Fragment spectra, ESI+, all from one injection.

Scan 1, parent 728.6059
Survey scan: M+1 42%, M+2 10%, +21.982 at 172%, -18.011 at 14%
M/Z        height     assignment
59.061     0.045
264.268    0.521      C18H34N+
265.269    0.046
530.532    0.178
548.539    0.648      C36H70NO2+
549.544    0.046
710.591    1.000      C42H80NO7+ (loss of H2O)
711.592    0.112
Assignment: HexCer 18:1;O2/18:0, C42H81NO8, [M+H]+; hexosylceramide by its class-specific fragments. Eluted at 9.4 min. CE 20.

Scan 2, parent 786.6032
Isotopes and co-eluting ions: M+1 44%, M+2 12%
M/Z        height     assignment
184.073    1.000      C5H15NO4P+
786.601    0.870      precursor
Assignment: Level 3: PC 36:2 | C44H84NO8P | [M+H]+. Eluted at 9.6 min. CE 20.

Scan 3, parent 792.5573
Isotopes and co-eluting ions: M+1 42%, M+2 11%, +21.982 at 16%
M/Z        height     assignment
651.534    1.000      C43H71O4+
652.538    0.132
734.567    0.074
792.552    0.080      precursor
Assignment: Fragments are those of a phosphatidylethanolamine. Mass fits PE 40:6, C45H78NO8P, as [M+H]+. Only the total of carbons and double bonds is known. Eluted at 9.6 min. CE 20.

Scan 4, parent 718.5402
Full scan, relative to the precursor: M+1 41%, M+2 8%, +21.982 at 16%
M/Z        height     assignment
577.517    1.000      C37H69O4+
578.523    0.114
Assignment: PE 34:1, C39H76NO8P, [M+H]+; phosphatidylethanolamine by its class-specific fragments. Eluted at 9.8 min. CE 20.

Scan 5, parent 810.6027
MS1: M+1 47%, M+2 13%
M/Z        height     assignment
184.073    0.980      C5H15NO4P+
810.600    1.000      precursor
Assignment: Fragments are those of a phosphatidylcholine. Mass fits PC 38:4, C46H84NO8P, as [M+H]+. Eluted at 9.8 min. CE 20.

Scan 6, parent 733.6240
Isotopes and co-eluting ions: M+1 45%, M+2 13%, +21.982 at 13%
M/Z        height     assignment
184.073    1.000      C5H15NO4P+
733.622    0.218      precursor
Assignment: Lipid: SM 36:0;O2 (C41H85N2O6P, [M+H]+). Eluted at 10.0 min. CE 20.

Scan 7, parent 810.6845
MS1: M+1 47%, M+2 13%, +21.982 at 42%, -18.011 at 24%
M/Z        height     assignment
264.268    0.319      C18H34N+
612.607    0.073      C42H78NO+
630.618    0.467      C42H80NO2+
631.620    0.072
792.671    1.000      C48H90NO7+ (loss of H2O)
793.673    0.106
Assignment: Head-group and chain ions give hexosylceramide: HexCer 18:1;O2/24:1, C48H91NO8, [M+H]+. Eluted at 10.3 min. CE 20.

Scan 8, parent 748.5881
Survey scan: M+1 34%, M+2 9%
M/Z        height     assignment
184.073    1.000      C5H15NO4P+
748.585    0.698      precursor
Assignment: Lipid: PC 33:0 (C41H82NO8P, [M+H]+). Sum composition; the individual chains are not resolved. Eluted at 10.4 min. CE 20.

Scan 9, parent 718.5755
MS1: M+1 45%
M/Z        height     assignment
125.001    0.045
184.073    1.000      C5H15NO4P+
718.574    0.386      precursor
Assignment: Level 3: PC O-32:1 | C40H80NO7P | [M+H]+. Eluted at 10.5 min. CE 20.

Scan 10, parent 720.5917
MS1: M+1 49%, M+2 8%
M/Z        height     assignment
59.061     0.286
124.999    0.058
184.073    1.000      C5H15NO4P+
720.590    0.519      precursor
Assignment: Level 3: PC O-32:0 | C40H82NO7P | [M+H]+. Eluted at 10.8 min. CE 20.

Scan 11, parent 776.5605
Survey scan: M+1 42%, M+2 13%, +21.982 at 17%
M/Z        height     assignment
44.049     0.096      C2H6N+
59.061     0.044
93.070     0.049      C7H9+
95.086     0.084      C7H11+
184.072    0.048
307.298    0.050
385.273    1.000      C25H37O3+
386.278    0.077
392.292    0.620      C20H43NO4P+
635.539    0.122      C43H71O3+
776.564    0.159      precursor
Assignment: C45H79NO7P+; most likely C45H78NO7P as [M+H]+. No structure assigned. Class: Glycerophospholipids. Eluted at 11.0 min. CE 20.

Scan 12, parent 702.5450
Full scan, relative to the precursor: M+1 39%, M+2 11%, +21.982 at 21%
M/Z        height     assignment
44.051     0.096
81.069     0.075      C6H9+
89.060     0.048
97.100     0.044      C7H13+
266.287    0.049
279.268    0.065      C19H35O+
313.274    1.000      C19H37O3+
314.278    0.057
339.289    0.946      C21H39O3+
340.292    0.111
364.262    0.340
390.275    0.328      C20H41NO4P+
391.279    0.041
561.523    0.218      C37H69O3+
702.542    0.056      precursor
Assignment: The ion is C39H77NO7P+. Class: Glycerophospholipids. Eluted at 11.1 min. CE 20.

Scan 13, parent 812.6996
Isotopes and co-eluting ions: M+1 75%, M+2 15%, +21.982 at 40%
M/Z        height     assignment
100.074    0.041
184.074    0.211      C9H12O4+•
223.168    0.040      C14H23O2+
632.632    0.249      C42H82NO2+
650.643    1.000      C42H84NO3+
651.640    0.099
Assignment: C48H94NO8+; most likely C48H93NO8 as [M+H]+. No structure assigned. Class: Sphingolipids. Eluted at 11.1 min. CE 20.

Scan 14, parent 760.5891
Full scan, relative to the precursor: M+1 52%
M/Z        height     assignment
59.060     0.737
86.096     0.131      C5H12N+
184.072    1.000      C5H15NO4P+
227.195    0.055
251.136    0.085
310.903    0.055
313.269    0.108
364.262    0.128      C18H39NO4P+
561.519    0.129
702.546    0.209
760.585    0.761      precursor
Assignment: Fragments are those of a phosphatidylcholine. Mass fits PC 34:1, C42H82NO8P, as [M+H]+. Only the total of carbons and double bonds is known. Eluted at 11.2 min. CE 20.

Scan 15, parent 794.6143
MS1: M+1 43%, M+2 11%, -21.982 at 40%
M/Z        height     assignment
59.048     0.006      C3H7O+
67.052     0.008
632.398    0.006
653.551    0.051      C43H73O4+
794.612    1.000      precursor
Assignment: Lipid HexCer 38:1;O3 (C44H85NO9, [M+Na]+); chains and positions are not fixed. Another ion of the same compound would help confirm this. Eluted at 11.2 min. CE 20.

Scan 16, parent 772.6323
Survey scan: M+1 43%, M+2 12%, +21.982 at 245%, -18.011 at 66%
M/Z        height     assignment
55.055     0.053
83.085     0.047      C6H11+
184.073    0.162      C9H12O4+•
252.268    0.078      C17H34N+
264.267    0.564      C18H34N+
282.278    0.053      C18H36NO+
328.321    0.059      C20H42NO2+
444.333    0.042      C24H46NO6+
562.557    0.141      C37H72NO2+
574.555    0.584      C38H72NO2+
575.558    0.063
576.577    0.100
592.567    0.939      C38H74NO3+
593.570    0.117
754.620    1.000      C44H84NO8+ (loss of H2O)
755.620    0.167
772.624    0.173      precursor
Assignment: Lipid HexCer 38:1;O3 (C44H85NO9, [M+H]+); chains and positions are not fixed. Eluted at 11.2 min. CE 20.

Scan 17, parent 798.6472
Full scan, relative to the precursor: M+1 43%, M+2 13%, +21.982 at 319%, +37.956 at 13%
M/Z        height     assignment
252.267    0.057
264.269    0.167      C18H34N+
588.568    0.100
600.572    0.567      C40H74NO2+
601.574    0.072
602.589    0.101
618.581    0.993      C40H76NO3+
619.581    0.100      C44H75O+
780.635    1.000      C46H86NO8+ (loss of H2O)
781.641    0.111
Assignment: C46H88NO9+; most likely C46H87NO9 as [M+H]+. No structure assigned. Eluted at 11.3 min. CE 20.

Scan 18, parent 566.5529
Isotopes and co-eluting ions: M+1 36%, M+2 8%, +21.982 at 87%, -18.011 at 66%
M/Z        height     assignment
252.269    0.055      C17H34N+
264.268    1.000      C18H34N+
265.272    0.040
282.279    0.127      C18H36NO+
530.530    0.084      C36H68NO+ (loss of 2 H2O)
548.541    0.296      C36H70NO2+ (loss of H2O)
549.542    0.051
Assignment: Level 3: Cer 18:1;O2/18:0 | C36H71NO3 | [M+H]+. Eluted at 11.3 min. CE 20.

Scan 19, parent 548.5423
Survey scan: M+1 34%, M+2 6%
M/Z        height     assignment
252.268    0.098      C17H34N+
264.268    1.000      C18H34N+
265.272    0.067
282.279    0.115      C18H36NO+
530.530    0.059      C36H68NO+ (loss of H2O)
548.541    0.127      precursor
Assignment: The ion is C36H70NO2+. Class: Sphingolipids. Co-elutes with scan 18, which gives this ion as a fragment: possibly formed in the source. Eluted at 11.3 min. CE 20.

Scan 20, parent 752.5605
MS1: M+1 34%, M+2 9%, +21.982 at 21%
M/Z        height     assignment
109.099    0.060
147.118    0.046
203.182    0.060
233.228    0.042
361.273    1.000      C23H37O3+
392.289    0.625
588.533    0.080      C38H70NO3+
611.539    0.135      C41H71O3+
752.553    0.119      precursor
Assignment: The ion is C43H79NO7P+. Class: Glycerophospholipids. Eluted at 11.3 min. CE 20.

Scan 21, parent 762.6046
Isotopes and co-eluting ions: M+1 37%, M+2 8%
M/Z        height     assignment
184.073    1.000      C5H15NO4P+
762.602    0.784      precursor
Assignment: C42H85NO8P+; most likely C42H84NO8P as [M+H]+. No structure assigned. Class: Glycerophospholipids. Eluted at 11.4 min. CE 20.

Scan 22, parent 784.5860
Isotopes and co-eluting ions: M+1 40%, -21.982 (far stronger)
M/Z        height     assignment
59.059     0.016
71.084     0.008
86.096     0.029      C5H12N+
146.982    0.079      C2H5NaO4P+
184.072    0.029
579.534    0.021
601.517    0.058
725.509    0.127      C39H75NaO8P+ (loss of C3H9N)
726.512    0.021
782.618    0.008
784.582    1.000      precursor
Assignment: Ion formula probably C42H84NNaO8P+. Class: Glycerophospholipids. Eluted at 11.4 min. CE 20.

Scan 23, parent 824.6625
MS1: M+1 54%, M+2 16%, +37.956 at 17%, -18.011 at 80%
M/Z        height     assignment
59.059     0.068
95.086     0.045      C7H11+
184.072    0.120
185.077    0.048
262.251    0.056
264.268    0.147      C18H34N+
614.587    0.051      C41H76NO2+
626.586    0.428      C42H76NO2+
627.589    0.082
644.595    0.799      C42H78NO3+
645.600    0.121
766.611    0.082
806.650    1.000      C48H88NO8+ (loss of H2O)
807.652    0.198
Assignment: C48H90NO9+; most likely C48H89NO9 as [M+H]+. No structure assigned. Class: Sphingolipids. Eluted at 11.5 min. CE 20.

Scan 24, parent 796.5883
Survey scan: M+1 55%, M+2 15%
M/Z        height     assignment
59.061     0.087
655.565    1.000      C43H75O4+
656.568    0.172
Assignment: Lipid: PE 40:4 (C45H82NO8P, [M+H]+). Only the total of carbons and double bonds is known. Eluted at 11.6 min. CE 20.

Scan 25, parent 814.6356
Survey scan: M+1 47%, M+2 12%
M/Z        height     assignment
59.061     0.128
86.096     0.054      C5H12N+
184.073    0.979      C5H15NO4P+
814.631    1.000      precursor
Assignment: PC 38:2, C46H88NO8P, [M+H]+; phosphatidylcholine by its class-specific fragments. Eluted at 11.6 min. CE 20.

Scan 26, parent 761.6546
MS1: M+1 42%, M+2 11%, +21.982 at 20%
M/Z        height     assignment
184.073    1.000      C5H15NO4P+
340.292    0.041
564.540    0.071
761.653    0.267      precursor
Assignment: Lipid: SM 38:0;O2 (C43H89N2O6P, [M+H]+). Only the total of carbons and double bonds is known. Eluted at 11.7 min. CE 20.

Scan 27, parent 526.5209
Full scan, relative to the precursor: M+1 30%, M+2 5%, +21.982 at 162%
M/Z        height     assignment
45.033     0.016      C2H5O+
59.061     0.015
69.070     0.009      C5H9+
71.086     0.015      C5H11+
87.044     0.013      C4H7O2+
89.059     0.070
103.035    0.008
133.086    0.080
148.953    0.008
177.111    0.020
270.279    0.120      C17H36NO+
271.279    0.029
283.178    0.010
283.262    0.143      C18H35O2+
284.265    0.012
288.290    0.014      C17H38NO2+
327.200    0.051
526.519    1.000      precursor
Assignment: The ion is C33H68NO3+. Eluted at 11.8 min. CE 20.

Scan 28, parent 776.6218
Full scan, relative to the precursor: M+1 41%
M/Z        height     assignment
59.059     0.050
71.087     0.078
86.095     0.052      C5H12N+
184.073    1.000      C5H15NO4P+
185.073    0.045
257.244    0.063
285.236    0.042
313.273    0.496      C19H37O3+
341.305    0.338      C21H41O3+
351.270    0.060
465.229    0.052
551.324    0.075
579.532    0.295
580.533    0.103
776.619    0.750      precursor
Assignment: Lipid: PC 35:0 (C43H86NO8P, [M+H]+). Only the total of carbons and double bonds is known. Eluted at 11.8 min. CE 20.

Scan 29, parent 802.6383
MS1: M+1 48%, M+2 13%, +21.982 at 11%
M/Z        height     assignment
59.061     0.059
120.967    0.069
184.072    1.000      C5H15NO4P+
313.273    0.136      C19H37O3+
339.289    0.072      C21H39O3+
341.303    0.047
367.319    0.132
605.551    0.221      C39H73O4+
802.631    0.827      precursor
Assignment: phosphatidylcholine; PC 37:1; C45H88NO8P; [M+H]+. Eluted at 11.8 min. CE 20.

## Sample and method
Organism listed for the study: Mesocricetus auratus
MS platform: Agilent 6545 QTOF
Sample metadata: chromatography: Reversed phase; Agilent InfinityLab Poroshell 120 EC-C18 (100 x 3mm,2.7um); material: Brain
Study: Advanced Lipidomics Using UHPLC-ESI-QTOF-MS/MS Reveals Novel Lipids in Hibernating Syrian Hamsters
Repository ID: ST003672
